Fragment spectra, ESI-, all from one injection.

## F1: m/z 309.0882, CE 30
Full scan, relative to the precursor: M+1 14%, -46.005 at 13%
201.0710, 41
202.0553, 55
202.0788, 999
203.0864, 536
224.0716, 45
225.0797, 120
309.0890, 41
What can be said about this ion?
The ion is best explained as C17H13N2O4-. RT 3.2 min.
Peaks: m/z 201.0710 C16H9- | m/z 224.0716 C14H10NO2- loss of C3H3NO2 | m/z 225.0797 C14H11NO2-• | m/z 309.0890 C17H13N2O4- (precursor)

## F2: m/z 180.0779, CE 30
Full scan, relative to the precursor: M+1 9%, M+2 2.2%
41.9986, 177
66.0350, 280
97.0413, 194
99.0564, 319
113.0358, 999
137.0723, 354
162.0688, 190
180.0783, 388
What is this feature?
Ion formula C8H10N3O2-; adduct and structure open. Likely class: Carboxylic acids and derivatives. Estimated probability 0.99. RT 3.2 min.
Peaks: m/z 41.9986 CNO- | m/z 66.0350 C4H4N- | m/z 97.0413 C4H5N2O- loss of C4H5NO | m/z 99.0564 C4H7N2O- loss of C4H3NO | m/z 113.0358 C4H5N2O2- loss of C4H5N | m/z 137.0723 C7H9N2O- loss of HNCO | m/z 180.0783 C8H10N3O2- (precursor)

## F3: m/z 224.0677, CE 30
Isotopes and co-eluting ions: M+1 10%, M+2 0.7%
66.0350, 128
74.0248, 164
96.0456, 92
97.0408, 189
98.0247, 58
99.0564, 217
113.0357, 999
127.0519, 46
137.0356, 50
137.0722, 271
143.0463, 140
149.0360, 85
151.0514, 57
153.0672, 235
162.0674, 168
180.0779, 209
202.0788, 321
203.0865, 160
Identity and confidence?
Likely formula C9H11N3O4 ([M-H]-, ion C9H10N3O4-). Likely class: Carboxylic acids and derivatives. Estimated probability 0.97. RT 3.2 min.
Peaks: m/z 66.0350 C4H4N- | m/z 74.0248 C2H4NO2- | m/z 96.0456 C5H6NO- | m/z 97.0408 C4H5N2O- | m/z 98.0247 C4H4NO2- | m/z 99.0564 C4H7N2O- | m/z 113.0357 C4H5N2O2- | m/z 127.0519 C5H7N2O2- loss of C4H3NO2 | m/z 137.0356 C6H5N2O2- loss of C3H5NO2 | m/z 137.0722 C7H9N2O- loss of C2HNO3 | m/z 143.0463 C5H7N2O3- loss of C4H3NO | m/z 149.0360 C7H5N2O2- loss of C2H5NO2 | m/z 151.0514 C7H7N2O2- loss of C2H3NO2 | m/z 153.0672 C7H9N2O2- loss of C2HNO2 | m/z 162.0674 C8H8N3O- loss of CH2O3 | m/z 180.0779 C8H10N3O2- loss of CO2

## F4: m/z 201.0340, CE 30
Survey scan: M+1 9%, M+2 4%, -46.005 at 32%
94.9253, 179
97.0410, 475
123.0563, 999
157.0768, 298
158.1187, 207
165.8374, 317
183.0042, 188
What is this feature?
Ion formula C7H9N2O3S-; adduct and structure open. Estimated probability 0.94. RT 3.3 min.
Peaks: m/z 97.0410 C4H5N2O- | m/z 123.0563 C6H7N2O- loss of CH2O2S

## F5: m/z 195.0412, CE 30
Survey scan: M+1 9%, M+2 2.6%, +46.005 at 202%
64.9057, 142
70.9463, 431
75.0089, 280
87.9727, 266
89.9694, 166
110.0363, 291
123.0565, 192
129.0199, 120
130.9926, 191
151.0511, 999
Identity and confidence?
Ion formula C8H7N2O4-; adduct and structure open. Estimated probability 0.95. RT 3.5 min.
Peaks: m/z 75.0089 C2H3O3- | m/z 110.0363 C6H6O2-• | m/z 123.0565 C6H7N2O- loss of C2O3 | m/z 129.0199 C5H5O4- loss of C3H2N2 | m/z 151.0511 C7H7N2O2- loss of CO2

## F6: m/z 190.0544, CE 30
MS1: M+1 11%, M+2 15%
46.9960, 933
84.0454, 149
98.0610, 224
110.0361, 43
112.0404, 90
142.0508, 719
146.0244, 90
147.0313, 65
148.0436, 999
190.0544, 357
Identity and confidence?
N-acetyl-dl-methionine, C7H13NO3S, [M-H]-, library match (level 2). SMILES CSCCC(NC(C)=O)C(=O)O. Class: Organic acids and derivatives > Carboxylic acids and derivatives. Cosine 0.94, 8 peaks. RT 3.5 min.
Peaks: m/z 46.9960 CH3S- | m/z 84.0454 C4H6NO- | m/z 98.0610 C5H8NO- loss of C2H4O2S | m/z 112.0404 C5H6NO2- loss of C2H6OS | m/z 142.0508 C6H8NO3- loss of CH4S | m/z 148.0436 C5H10NO2S- loss of C2H2O | m/z 190.0544 C7H12NO3S- (precursor)

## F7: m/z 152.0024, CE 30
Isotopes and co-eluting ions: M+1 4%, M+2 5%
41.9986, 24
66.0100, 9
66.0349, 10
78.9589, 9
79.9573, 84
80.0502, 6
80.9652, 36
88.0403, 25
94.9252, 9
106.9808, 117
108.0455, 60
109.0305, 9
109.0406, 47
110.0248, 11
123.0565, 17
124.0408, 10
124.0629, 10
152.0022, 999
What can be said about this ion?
Ion formula C3H6NO4S-; adduct and structure open. Estimated probability 0.93. RT 3.5 min.
Peaks: m/z 41.9986 CNO- | m/z 80.9652 HO3S- loss of C3H5NO | m/z 88.0403 C3H6NO2- loss of O2S | m/z 106.9808 C2H3O3S- loss of CH3NO | m/z 152.0022 C3H6NO4S- (precursor)

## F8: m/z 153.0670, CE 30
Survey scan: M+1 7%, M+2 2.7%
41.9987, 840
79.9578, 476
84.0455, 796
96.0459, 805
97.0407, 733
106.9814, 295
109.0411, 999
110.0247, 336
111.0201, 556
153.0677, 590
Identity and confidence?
Ion formula C7H9N2O2-; adduct and structure open. Estimated probability 1.00. RT 3.5 min.
Peaks: m/z 41.9987 CNO- | m/z 84.0455 C4H6NO- loss of C3H3NO | m/z 96.0459 C5H6NO- loss of C2H3NO | m/z 97.0407 C4H5N2O- loss of C3H4O | m/z 109.0411 C5H5N2O- loss of C2H4O | m/z 110.0247 C5H4NO2- loss of C2H5N | m/z 111.0201 C4H3N2O2- loss of C3H6 | m/z 153.0677 C7H9N2O2- (precursor)

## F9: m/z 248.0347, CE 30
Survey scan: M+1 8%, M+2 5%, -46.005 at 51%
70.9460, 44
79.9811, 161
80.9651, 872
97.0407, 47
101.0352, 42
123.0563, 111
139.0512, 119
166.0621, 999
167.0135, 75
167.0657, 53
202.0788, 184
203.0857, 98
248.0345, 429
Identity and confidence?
Ion formula probably C7H10N3O5S-. Estimated probability 0.86. RT 3.5 min.
Peaks: m/z 80.9651 HO3S- | m/z 97.0407 C4H5N2O- | m/z 101.0352 C3H5N2O2- | m/z 123.0563 C6H7N2O- | m/z 139.0512 C6H7N2O2- | m/z 166.0621 C7H8N3O2- loss of H2O3S | m/z 167.0135 C3H7N2O4S- loss of C4H3NO | m/z 248.0345 C7H10N3O5S- (precursor)

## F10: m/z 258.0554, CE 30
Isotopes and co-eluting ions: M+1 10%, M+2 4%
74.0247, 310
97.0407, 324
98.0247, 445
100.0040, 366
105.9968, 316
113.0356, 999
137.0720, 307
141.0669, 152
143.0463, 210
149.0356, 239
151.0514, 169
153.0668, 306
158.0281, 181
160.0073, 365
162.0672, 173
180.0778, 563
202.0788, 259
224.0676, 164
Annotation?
Ion formula C9H12N3O4S-; adduct and structure open. Likely class: Carboxylic acids and derivatives. Estimated probability 1.00. RT 3.6 min.
Peaks: m/z 74.0247 C2H4NO2- | m/z 97.0407 C4H5N2O- | m/z 98.0247 C4H4NO2- | m/z 100.0040 C3H2NO3- | m/z 105.9968 C2H4NO2S- | m/z 113.0356 C4H5N2O2- | m/z 137.0720 C7H9N2O- | m/z 141.0669 C6H9N2O2- | m/z 143.0463 C5H7N2O3- | m/z 149.0356 C7H5N2O2- | m/z 151.0514 C7H7N2O2- | m/z 153.0668 C7H9N2O2- | m/z 158.0281 C6H8NO2S- | m/z 160.0073 C5H6NO3S- loss of C4H6N2O | m/z 162.0672 C8H8N3O- loss of CH4O3S | m/z 180.0778 C8H10N3O2- loss of CH2O2S | m/z 224.0676 C9H10N3O4- loss of H2S

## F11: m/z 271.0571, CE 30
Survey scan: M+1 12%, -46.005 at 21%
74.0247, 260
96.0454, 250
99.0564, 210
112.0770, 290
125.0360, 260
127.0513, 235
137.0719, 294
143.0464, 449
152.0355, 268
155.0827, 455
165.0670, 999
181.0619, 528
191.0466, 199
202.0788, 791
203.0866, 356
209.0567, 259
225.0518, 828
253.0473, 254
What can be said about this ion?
Ion formula C10H11N2O7-; adduct and structure open. Likely class: Carboxylic acids and derivatives. Estimated probability 0.94. RT 3.6 min.
Peaks: m/z 74.0247 C2H4NO2- | m/z 96.0454 C5H6NO- | m/z 99.0564 C4H7N2O- | m/z 125.0360 C5H5N2O2- | m/z 127.0513 C5H7N2O2- | m/z 137.0719 C7H9N2O- | m/z 143.0464 C5H7N2O3- | m/z 152.0355 C7H6NO3- | m/z 155.0827 C7H11N2O2- | m/z 165.0670 C8H9N2O2- | m/z 181.0619 C8H9N2O3- loss of C2H2O4 | m/z 191.0466 C9H7N2O3- loss of CH4O4 | m/z 209.0567 C9H9N2O4- loss of CH2O3 | m/z 225.0518 C9H9N2O5- loss of CH2O2 | m/z 253.0473 C10H9N2O6- loss of H2O

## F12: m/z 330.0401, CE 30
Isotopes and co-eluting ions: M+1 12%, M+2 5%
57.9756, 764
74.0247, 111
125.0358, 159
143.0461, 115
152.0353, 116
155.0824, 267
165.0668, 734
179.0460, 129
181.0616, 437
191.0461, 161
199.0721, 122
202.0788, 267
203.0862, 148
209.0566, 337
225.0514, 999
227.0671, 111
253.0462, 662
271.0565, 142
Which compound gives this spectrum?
Likely formula C11H13N3O7S ([M-H]-, ion C11H12N3O7S-). Estimated probability 0.92. RT 3.6 min.
Peaks: m/z 57.9756 CNS- | m/z 74.0247 C2H4NO2- | m/z 125.0358 C5H5N2O2- | m/z 143.0461 C5H7N2O3- | m/z 152.0353 C7H6NO3- | m/z 165.0668 C8H9N2O2- | m/z 179.0460 C8H7N2O3- | m/z 181.0616 C8H9N2O3- | m/z 191.0461 C9H7N2O3- | m/z 199.0721 C8H11N2O4- | m/z 209.0566 C9H9N2O4- | m/z 225.0514 C9H9N2O5- | m/z 227.0671 C9H11N2O5- | m/z 253.0462 C10H9N2O6- loss of CH3NOS | m/z 271.0565 C10H11N2O7- loss of CHNS

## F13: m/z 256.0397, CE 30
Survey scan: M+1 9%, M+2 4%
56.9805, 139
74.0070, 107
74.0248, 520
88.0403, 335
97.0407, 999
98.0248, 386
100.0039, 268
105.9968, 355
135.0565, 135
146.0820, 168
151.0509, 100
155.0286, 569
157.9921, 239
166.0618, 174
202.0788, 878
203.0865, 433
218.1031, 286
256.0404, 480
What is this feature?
Likely formula C9H11N3O4S ([M-H]-, ion C9H10N3O4S-). Likely class: Carboxylic acids and derivatives. Estimated probability 0.92. RT 3.6 min.
Peaks: m/z 56.9805 C2HS- | m/z 74.0070 C2H4NS- | m/z 74.0248 C2H4NO2- | m/z 88.0403 C3H6NO2- | m/z 97.0407 C4H5N2O- | m/z 98.0248 C4H4NO2- | m/z 100.0039 C3H2NO3- | m/z 105.9968 C2H4NO2S- | m/z 135.0565 C7H7N2O- | m/z 151.0509 C7H7N2O2- | m/z 155.0286 C6H7N2OS- | m/z 157.9921 C5H4NO3S- loss of C4H6N2O | m/z 166.0618 C7H8N3O2- loss of C2H2O2S | m/z 256.0404 C9H10N3O4S- (precursor)

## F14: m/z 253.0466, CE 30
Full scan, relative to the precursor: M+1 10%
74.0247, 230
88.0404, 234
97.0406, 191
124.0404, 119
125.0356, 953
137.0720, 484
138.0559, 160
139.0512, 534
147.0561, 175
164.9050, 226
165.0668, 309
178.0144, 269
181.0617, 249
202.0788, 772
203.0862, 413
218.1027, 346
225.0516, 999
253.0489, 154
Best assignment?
Likely formula C10H10N2O6 ([M-H]-, ion C10H9N2O6-). Likely class: Carboxylic acids and derivatives. Estimated probability 0.97. RT 3.6 min.
Peaks: m/z 74.0247 C2H4NO2- | m/z 97.0406 C4H5N2O- | m/z 124.0404 C6H6NO2- | m/z 125.0356 C5H5N2O2- | m/z 137.0720 C7H9N2O- | m/z 138.0559 C7H8NO2- | m/z 139.0512 C6H7N2O2- | m/z 147.0561 C8H7N2O- | m/z 165.0668 C8H9N2O2- loss of C2O4 | m/z 181.0617 C8H9N2O3- loss of C2O3 | m/z 225.0516 C9H9N2O5- loss of CO | m/z 253.0489 C10H9N2O6- (precursor)

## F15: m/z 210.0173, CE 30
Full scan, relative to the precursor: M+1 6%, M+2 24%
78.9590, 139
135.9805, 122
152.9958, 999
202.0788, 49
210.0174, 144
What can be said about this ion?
Ion formula C5H9NO6P-; adduct and structure open. Estimated probability 0.95. RT 3.6 min.
Peaks: m/z 78.9590 O3P- | m/z 135.9805 C2H3NO4P- loss of C3H6O2 | m/z 152.9958 C3H6O5P- loss of C2H3NO | m/z 210.0174 C5H9NO6P- (precursor)

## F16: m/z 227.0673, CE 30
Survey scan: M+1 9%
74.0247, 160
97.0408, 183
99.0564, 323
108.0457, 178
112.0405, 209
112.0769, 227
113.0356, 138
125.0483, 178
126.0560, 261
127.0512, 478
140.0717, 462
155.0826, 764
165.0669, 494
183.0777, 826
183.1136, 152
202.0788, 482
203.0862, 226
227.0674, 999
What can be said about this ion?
Ion formula C9H11N2O5-; adduct and structure open. Likely class: Carboxylic acids and derivatives. Estimated probability 0.99. RT 3.6 min.
Peaks: m/z 74.0247 C2H4NO2- | m/z 97.0408 C4H5N2O- | m/z 99.0564 C4H7N2O- | m/z 108.0457 C6H6NO- | m/z 112.0405 C5H6NO2- | m/z 112.0769 C6H10NO- | m/z 113.0356 C4H5N2O2- | m/z 125.0483 C6H7NO2-• | m/z 126.0560 C6H8NO2- | m/z 127.0512 C5H7N2O2- | m/z 140.0717 C7H10NO2- loss of C2HNO3 | m/z 155.0826 C7H11N2O2- loss of C2O3 | m/z 165.0669 C8H9N2O2- loss of CH2O3 | m/z 183.0777 C8H11N2O3- loss of CO2 | m/z 227.0674 C9H11N2O5- (precursor)

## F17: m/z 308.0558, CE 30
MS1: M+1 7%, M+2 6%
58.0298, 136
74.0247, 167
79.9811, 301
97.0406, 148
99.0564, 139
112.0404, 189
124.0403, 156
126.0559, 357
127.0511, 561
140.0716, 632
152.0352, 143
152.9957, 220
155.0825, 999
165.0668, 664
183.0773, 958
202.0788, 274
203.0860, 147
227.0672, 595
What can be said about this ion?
Likely formula C7H11N3O5S ([M+CH3COO]-, ion C9H14N3O7S-). Another ion of the same compound would help confirm this. Estimated probability 0.74. RT 3.6 min.
Peaks: m/z 58.0298 C2H4NO- | m/z 74.0247 C2H4NO2- | m/z 97.0406 C4H5N2O- | m/z 99.0564 C4H7N2O- | m/z 112.0404 C5H6NO2- | m/z 124.0403 C6H6NO2- | m/z 126.0559 C6H8NO2- | m/z 127.0511 C5H7N2O2- | m/z 140.0716 C7H10NO2- | m/z 152.0352 C7H6NO3- | m/z 155.0825 C7H11N2O2- | m/z 165.0668 C8H9N2O2- | m/z 183.0773 C8H11N2O3- | m/z 227.0672 C9H11N2O5- loss of H3NO2S

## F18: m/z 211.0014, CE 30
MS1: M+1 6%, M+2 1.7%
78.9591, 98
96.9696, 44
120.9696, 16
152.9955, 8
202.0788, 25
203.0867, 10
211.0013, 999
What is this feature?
Likely formula C5H9O7P ([M-H]-, ion C5H8O7P-). Estimated probability 0.97. RT 3.6 min.
Peaks: m/z 78.9591 O3P- | m/z 96.9696 H2O4P- | m/z 120.9696 C2H2O4P- loss of C3H6O3 | m/z 152.9955 C3H6O5P- loss of C2H2O2 | m/z 211.0013 C5H8O7P- (precursor)
Structure candidates for C5H9O7P [M-H]-, most likely first: O=P1(O)OC2OCC(O)C(O)C2O1: 23% | O=P1(O)OC2OC(CO)C(O)C2O1: 16% | other: 61%

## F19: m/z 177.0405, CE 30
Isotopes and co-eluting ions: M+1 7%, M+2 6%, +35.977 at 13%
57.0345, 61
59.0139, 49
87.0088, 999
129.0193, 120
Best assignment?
Neutral formula C6H10O6 ([M-H]-); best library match 2-keto-3-deoxy-d-gluconic acid, SMILES O=C(O)C(=O)CC(O)C(O)CO. Class: Keto acids and derivatives. RT 3.7 min.
Peaks: m/z 57.0345 C3H5O- | m/z 59.0139 C2H3O2- acetate or sugar cross-ring ion | m/z 87.0088 C3H3O3- loss of C3H6O3 | m/z 129.0193 C5H5O4- loss of CH4O2

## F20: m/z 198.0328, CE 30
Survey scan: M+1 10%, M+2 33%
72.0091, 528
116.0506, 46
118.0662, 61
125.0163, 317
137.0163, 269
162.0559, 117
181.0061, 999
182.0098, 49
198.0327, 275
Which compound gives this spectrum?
Ion formula C9H9ClNO2-; adduct and structure open. Likely class: Carboxylic acids and derivatives. Estimated probability 1.00. RT 3.7 min.
Peaks: m/z 72.0091 C2H2NO2- | m/z 116.0506 C8H6N- loss of CH3ClO2 | m/z 118.0662 C8H8N- loss of CHClO2 | m/z 125.0163 C7H6Cl- loss of C2H3NO2 | m/z 137.0163 C8H6Cl- loss of CH3NO2 | m/z 162.0559 C9H8NO2- loss of HCl | m/z 181.0061 C9H6ClO2- loss of NH3 | m/z 198.0327 C9H9ClNO2- (precursor)

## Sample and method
Mass spectrometer: Thermo Orbitrap Exploris 120
Preparation in this study: Cells scraped in cold 80% methanol, sonicated, dried under nitrogen, reconstituted; HILIC (BEH Amide) negative-mode Orbitrap Exploris 120, m/z 70-1050, MS2 HCD; pooled QC injected every 10 runs.
Study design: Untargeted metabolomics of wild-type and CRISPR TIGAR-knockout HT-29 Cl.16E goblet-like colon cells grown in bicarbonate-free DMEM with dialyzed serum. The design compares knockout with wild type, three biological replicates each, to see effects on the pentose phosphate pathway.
Run type: pooled QC
Sample metadata: chromatography: HILIC; ACQUITY UPLC BEH Amide (150 x 2.1 mm, 1.7 μm); material: Tumor cells
Dataset: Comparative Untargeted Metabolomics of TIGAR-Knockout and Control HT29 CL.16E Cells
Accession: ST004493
